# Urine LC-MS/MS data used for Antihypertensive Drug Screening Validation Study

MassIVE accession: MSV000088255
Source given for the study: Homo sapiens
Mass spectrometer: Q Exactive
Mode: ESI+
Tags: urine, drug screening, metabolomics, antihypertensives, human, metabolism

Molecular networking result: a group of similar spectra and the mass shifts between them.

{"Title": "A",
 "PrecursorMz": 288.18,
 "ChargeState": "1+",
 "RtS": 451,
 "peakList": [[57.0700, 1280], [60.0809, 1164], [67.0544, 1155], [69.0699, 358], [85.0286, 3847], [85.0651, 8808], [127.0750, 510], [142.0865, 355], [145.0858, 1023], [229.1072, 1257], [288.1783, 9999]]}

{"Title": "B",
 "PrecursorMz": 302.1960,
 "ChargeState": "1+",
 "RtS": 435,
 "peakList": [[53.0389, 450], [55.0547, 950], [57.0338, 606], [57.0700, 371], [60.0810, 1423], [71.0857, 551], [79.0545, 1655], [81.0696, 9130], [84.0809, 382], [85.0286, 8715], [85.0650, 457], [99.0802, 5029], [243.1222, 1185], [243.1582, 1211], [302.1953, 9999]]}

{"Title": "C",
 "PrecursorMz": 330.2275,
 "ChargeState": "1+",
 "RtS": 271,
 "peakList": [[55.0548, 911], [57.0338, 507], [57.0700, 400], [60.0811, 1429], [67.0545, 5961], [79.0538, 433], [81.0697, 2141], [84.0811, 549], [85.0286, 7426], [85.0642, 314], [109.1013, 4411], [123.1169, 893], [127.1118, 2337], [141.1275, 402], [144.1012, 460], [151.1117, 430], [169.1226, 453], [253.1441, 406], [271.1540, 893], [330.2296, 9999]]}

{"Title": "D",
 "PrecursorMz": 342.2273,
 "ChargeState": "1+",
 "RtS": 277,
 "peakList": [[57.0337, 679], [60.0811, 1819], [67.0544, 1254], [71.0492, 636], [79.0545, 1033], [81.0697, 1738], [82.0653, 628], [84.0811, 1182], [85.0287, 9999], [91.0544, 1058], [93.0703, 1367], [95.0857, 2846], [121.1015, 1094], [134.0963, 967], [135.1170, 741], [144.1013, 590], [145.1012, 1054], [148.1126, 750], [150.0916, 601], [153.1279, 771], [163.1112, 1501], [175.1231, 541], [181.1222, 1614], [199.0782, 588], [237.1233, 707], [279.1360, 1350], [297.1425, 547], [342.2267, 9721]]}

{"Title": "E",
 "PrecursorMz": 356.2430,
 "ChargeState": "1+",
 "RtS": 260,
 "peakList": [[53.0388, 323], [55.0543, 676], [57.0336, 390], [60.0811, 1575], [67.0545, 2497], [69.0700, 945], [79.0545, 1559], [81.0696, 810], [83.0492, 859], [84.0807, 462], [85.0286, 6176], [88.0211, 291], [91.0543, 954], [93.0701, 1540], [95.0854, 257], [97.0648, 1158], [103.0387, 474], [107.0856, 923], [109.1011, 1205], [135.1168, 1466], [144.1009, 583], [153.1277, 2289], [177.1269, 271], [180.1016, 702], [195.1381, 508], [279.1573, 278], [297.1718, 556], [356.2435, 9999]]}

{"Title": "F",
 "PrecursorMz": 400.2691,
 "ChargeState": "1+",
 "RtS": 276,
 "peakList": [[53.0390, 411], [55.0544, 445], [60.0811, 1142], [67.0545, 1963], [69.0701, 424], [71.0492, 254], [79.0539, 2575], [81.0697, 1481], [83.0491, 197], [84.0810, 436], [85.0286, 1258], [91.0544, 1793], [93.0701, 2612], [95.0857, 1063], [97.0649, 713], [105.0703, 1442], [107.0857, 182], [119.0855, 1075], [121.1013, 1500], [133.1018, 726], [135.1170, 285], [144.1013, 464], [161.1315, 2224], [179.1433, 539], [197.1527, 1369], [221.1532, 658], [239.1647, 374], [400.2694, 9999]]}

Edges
C = B +C2H4 (28.0315)
B = A +CH2 (14.0160)
E = C +C2H2 (26.0155)
F = E +C2H4O (44.0262)
E = D +CH2 (14.0157)

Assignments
B: CAR 8:1;O, C15H27NO5, [M+H]+; acylcarnitine by its class-specific fragments.
C: [M+H]+ of CAR 10:1;O, C17H31NO5 (rule-based lipid annotation).
A: CAR 7:1;O, C14H25NO5, [M+H]+; acylcarnitine by its class-specific fragments.
E: CAR 12:2;O, C19H33NO5, [M+H]+; acylcarnitine by its class-specific fragments.
F: acylcarnitine; CAR 14:2;O2; C21H37NO6; [M+H]+.
D: Lipid: CAR 11:2;O (C18H31NO5, [M+H]+).
